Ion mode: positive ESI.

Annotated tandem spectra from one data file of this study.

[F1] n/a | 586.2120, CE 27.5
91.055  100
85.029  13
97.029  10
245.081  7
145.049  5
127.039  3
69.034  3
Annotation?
Fragment formulas: 97.029 C5H5O2+, 91.055 C7H7+, 85.029 C4H5O2+. Ion C26H36NO14+, likely [M+NH4]+ of C26H32O14; structure open. Confidence 0.99.

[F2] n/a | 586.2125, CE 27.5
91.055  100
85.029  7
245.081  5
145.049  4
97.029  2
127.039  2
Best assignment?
Peaks explained: 245.081 C14H13O4+, 91.055 C7H7+, 85.029 C4H5O2+. Ion C26H36NO14+, likely [M+NH4]+ of C26H32O14; structure open. Confidence 0.99.

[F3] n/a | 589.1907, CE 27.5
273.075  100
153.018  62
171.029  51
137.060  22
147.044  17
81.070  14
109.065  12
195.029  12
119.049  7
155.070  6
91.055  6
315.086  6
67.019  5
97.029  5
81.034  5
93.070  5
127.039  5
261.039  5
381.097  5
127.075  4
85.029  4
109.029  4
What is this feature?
Fragment formulas: 273.075 C15H13O5+, 153.018 C7H5O4+. Ion C29H33O13+, likely [M+H]+ of C29H32O13; structure open. Confidence 0.79.

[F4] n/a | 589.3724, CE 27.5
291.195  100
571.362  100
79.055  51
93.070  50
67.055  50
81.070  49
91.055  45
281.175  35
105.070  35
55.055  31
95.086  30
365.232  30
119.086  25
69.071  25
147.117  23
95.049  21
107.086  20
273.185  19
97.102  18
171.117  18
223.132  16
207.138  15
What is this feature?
The ion is C34H53O8+. Confidence 0.95.

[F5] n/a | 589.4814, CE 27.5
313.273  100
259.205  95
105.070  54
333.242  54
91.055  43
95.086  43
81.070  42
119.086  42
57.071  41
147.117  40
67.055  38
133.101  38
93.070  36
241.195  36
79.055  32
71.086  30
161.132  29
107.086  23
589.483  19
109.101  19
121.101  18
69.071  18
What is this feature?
Main product ions: 313.273 C19H37O3+, 259.205 C18H27O+, 105.070 C8H9+. Ion C37H65O5+, likely [M+H]+ of C37H64O5; structure open. Confidence 0.92.

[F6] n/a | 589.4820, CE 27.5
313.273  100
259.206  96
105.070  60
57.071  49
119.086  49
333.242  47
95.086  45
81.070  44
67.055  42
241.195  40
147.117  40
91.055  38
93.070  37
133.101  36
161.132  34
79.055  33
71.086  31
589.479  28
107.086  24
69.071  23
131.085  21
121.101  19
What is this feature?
Fragments: 313.273 C19H37O3+, 259.206 C18H27O+. Ion C37H65O5+, likely [M+H]+ of C37H64O5; structure open. Likely class: Glycerolipids. Confidence 0.92.

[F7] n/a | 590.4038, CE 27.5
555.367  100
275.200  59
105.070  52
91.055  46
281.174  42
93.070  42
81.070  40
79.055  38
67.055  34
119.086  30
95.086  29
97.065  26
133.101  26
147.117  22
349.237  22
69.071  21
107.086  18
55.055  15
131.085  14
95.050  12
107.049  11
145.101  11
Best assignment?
Fragments: 555.367 C34H51O6+, 281.174 C16H25O4+, 275.200 C18H27O2+, 105.070 C8H9+, 93.070 C7H9+, 91.055 C7H7+. Ion C34H56NO7+, likely [M+NH4]+ of C34H52O7; structure open. Confidence 0.98.

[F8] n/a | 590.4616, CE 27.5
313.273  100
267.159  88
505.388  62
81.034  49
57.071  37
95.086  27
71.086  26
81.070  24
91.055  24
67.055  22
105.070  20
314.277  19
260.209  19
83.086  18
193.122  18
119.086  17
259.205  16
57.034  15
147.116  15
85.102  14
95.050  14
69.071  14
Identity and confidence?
Peaks explained: 505.388 C31H53O5+, 313.273 C19H37O3+, 267.159 C15H23O4+, 81.034 C5H5O+. Ion C32H64NO8+, likely [M+NH4]+ of C32H60O8; structure open. Confidence 0.93.

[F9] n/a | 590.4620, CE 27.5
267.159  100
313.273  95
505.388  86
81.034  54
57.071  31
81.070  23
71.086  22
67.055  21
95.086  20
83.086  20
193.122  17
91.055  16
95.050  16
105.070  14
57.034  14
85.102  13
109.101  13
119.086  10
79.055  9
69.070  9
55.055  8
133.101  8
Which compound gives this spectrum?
Main product ions: 505.388 C31H53O5+, 313.273 C19H37O3+, 267.159 C15H23O4+, 81.070 C6H9+, 81.034 C5H5O+, 57.071 C4H9+. Ion C32H64NO8+, likely [M+NH4]+ of C32H60O8; structure open. Confidence 0.93.

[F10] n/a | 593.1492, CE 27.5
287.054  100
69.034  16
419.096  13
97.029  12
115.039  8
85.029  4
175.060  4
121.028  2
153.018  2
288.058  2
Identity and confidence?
Fragments: 419.096 C20H19O10+, 287.054 C15H11O6+, 69.034 C4H5O+. Ion C27H29O15+, likely [M+H]+ of C27H28O15; structure open. Likely class: Flavonoids. Confidence 0.97.

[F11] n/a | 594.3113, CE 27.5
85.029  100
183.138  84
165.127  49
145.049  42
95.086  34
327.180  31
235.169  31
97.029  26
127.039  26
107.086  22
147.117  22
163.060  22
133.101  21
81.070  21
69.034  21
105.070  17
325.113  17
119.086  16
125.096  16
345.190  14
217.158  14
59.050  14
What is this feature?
Main product ions: 183.138 C11H19O2+, 85.029 C4H5O2+. Ion C27H48NO13+, likely [M+NH4]+ of C27H44O13; structure open. Confidence 0.98.

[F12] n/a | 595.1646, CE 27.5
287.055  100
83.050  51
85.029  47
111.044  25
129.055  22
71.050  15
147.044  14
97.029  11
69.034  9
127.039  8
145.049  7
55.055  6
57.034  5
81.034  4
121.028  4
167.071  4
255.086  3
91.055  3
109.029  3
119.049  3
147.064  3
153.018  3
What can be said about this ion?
Assigned ions: 287.055 C15H11O6+, 85.029 C4H5O2+, 83.050 C5H7O+. The ion is C27H31O15+. Likely class: Flavonoids. Confidence 1.00.

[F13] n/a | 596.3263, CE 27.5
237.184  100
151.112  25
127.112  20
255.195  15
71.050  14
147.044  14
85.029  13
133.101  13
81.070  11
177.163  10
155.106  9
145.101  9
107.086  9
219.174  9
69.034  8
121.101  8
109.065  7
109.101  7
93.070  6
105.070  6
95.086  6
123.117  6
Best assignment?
Assigned ions: 255.195 C15H27O3+, 237.184 C15H25O2+, 151.112 C10H15O+, 127.112 C8H15O+. Ion C27H50NO13+, likely [M+NH4]+ of C27H46O13; structure open. Confidence 0.96.

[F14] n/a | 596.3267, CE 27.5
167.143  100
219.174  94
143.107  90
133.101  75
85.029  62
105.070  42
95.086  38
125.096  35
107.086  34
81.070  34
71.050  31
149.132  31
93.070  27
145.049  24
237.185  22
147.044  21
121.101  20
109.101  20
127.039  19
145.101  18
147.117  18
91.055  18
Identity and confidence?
Assigned ions: 219.174 C15H23O+, 167.143 C11H19O+. Ion C27H50NO13+, likely [M+NH4]+ of C27H46O13; structure open. Confidence 0.99.

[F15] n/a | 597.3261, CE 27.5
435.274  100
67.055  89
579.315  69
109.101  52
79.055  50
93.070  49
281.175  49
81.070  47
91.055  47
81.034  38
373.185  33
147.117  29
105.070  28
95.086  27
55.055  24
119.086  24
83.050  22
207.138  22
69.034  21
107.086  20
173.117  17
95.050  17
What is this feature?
Main product ions: 579.315 C31H47O10+, 435.274 C25H39O6+, 109.101 C8H13+, 67.055 C5H7+. The ion is C31H49O11+. Confidence 0.91.

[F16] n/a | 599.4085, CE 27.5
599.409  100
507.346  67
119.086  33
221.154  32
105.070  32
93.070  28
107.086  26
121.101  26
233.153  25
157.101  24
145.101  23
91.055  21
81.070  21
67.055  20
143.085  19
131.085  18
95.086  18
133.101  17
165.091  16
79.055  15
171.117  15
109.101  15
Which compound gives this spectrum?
Peaks explained: 507.346 C33H47O4+, 221.154 C14H21O2+, 119.086 C9H11+. The ion is C40H55O4+. Likely class: Prenol lipids. Confidence 0.96.

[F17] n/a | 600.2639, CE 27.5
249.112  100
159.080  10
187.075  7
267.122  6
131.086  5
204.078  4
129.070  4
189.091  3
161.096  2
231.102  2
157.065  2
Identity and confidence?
Fragment formulas: 249.112 C14H17O4+, 159.080 C11H11O+. Ion C28H42NO13+, likely [M+NH4]+ of C28H38O13; structure open. Likely class: Lignan glycosides. Confidence 1.00.
Structure candidates for C28H38O13 [M+NH4]+, most likely first: 26% Lyoniresinol 9'-glucoside, COc1cc(C2c3c(cc(OC)c(O)c3OC)CC(CO)C2COC2OC(CO)C(O)C(O)C2O)cc(OC)c1O; 7% Lyoniresinol 9-glucoside, COc1cc(C2c3c(cc(OC)c(O)c3OC)CC(COC3OC(CO)C(O)C(O)C3O)C2CO)cc(OC)c1O; 67% something else

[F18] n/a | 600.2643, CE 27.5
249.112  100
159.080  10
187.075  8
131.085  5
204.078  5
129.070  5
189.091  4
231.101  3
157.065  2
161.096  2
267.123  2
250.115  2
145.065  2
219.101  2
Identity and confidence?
Assigned ions: 249.112 C14H17O4+, 187.075 C12H11O2+, 159.080 C11H11O+, 131.085 C10H11+, 129.070 C10H9+. Ion C28H42NO13+, likely [M+NH4]+ of C28H38O13; structure open. Likely class: Lignan glycosides. Confidence 1.00.
Structure candidates for C28H38O13 [M+NH4]+, most likely first: 26% Lyoniresinol 9'-glucoside, COc1cc(C2c3c(cc(OC)c(O)c3OC)CC(CO)C2COC2OC(CO)C(O)C(O)C2O)cc(OC)c1O; 7% Lyoniresinol 9-glucoside, COc1cc(C2c3c(cc(OC)c(O)c3OC)CC(COC3OC(CO)C(O)C(O)C3O)C2CO)cc(OC)c1O; 67% something else

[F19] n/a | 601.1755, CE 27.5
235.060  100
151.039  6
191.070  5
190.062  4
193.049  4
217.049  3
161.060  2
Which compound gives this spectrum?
Main product ions: 235.060 C12H11O5+, 191.070 C11H11O3+, 151.039 C8H7O3+. Tentative composition C26H33O16+. Confidence 0.80.

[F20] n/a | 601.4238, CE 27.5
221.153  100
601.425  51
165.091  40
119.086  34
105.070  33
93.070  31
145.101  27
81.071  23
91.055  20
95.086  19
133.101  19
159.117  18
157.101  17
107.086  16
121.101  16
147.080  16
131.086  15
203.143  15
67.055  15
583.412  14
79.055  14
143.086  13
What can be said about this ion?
The ion is C40H57O4+. Likely class: Prenol lipids. Confidence 1.00.

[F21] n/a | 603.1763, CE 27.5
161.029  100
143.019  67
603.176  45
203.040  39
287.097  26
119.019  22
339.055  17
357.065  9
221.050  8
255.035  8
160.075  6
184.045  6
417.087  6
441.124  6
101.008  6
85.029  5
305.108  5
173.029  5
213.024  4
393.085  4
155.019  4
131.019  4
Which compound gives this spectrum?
No annotation.

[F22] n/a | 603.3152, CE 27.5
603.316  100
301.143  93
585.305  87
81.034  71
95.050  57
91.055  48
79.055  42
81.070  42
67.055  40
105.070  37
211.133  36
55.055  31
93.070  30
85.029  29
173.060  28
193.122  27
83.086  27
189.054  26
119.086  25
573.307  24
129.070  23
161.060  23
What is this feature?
Peaks explained: 585.305 C33H45O9+, 301.143 C18H21O4+, 95.050 C6H7O+, 91.055 C7H7+, 81.034 C5H5O+, 79.055 C6H7+. Tentative composition C33H47O10+. Confidence 0.81.

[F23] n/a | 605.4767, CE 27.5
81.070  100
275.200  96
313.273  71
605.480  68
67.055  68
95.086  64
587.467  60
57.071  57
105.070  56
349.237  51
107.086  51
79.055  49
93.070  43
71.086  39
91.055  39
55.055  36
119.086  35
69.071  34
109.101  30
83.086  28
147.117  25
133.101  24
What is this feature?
Peaks explained: 313.273 C19H37O3+, 275.200 C18H27O2+, 81.070 C6H9+, 67.055 C5H7+. The ion is C37H65O6+. Confidence 0.94.

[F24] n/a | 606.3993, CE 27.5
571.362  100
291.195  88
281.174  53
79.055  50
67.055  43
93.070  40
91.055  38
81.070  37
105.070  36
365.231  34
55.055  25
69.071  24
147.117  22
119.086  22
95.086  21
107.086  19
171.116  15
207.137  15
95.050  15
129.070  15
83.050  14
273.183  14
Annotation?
Assigned ions: 571.362 C34H51O7+, 291.195 C18H27O3+, 281.174 C16H25O4+. Ion C34H56NO8+, likely [M+NH4]+ of C34H52O8; structure open. Confidence 0.97.

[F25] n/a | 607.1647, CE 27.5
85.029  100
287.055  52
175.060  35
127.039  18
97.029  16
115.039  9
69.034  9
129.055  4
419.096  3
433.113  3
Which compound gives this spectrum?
Fragment formulas: 287.055 C15H11O6+, 175.060 C7H11O5+, 127.039 C6H7O3+, 85.029 C4H5O2+. The ion is C28H31O15+. Likely class: Flavonoids. Confidence 1.00.
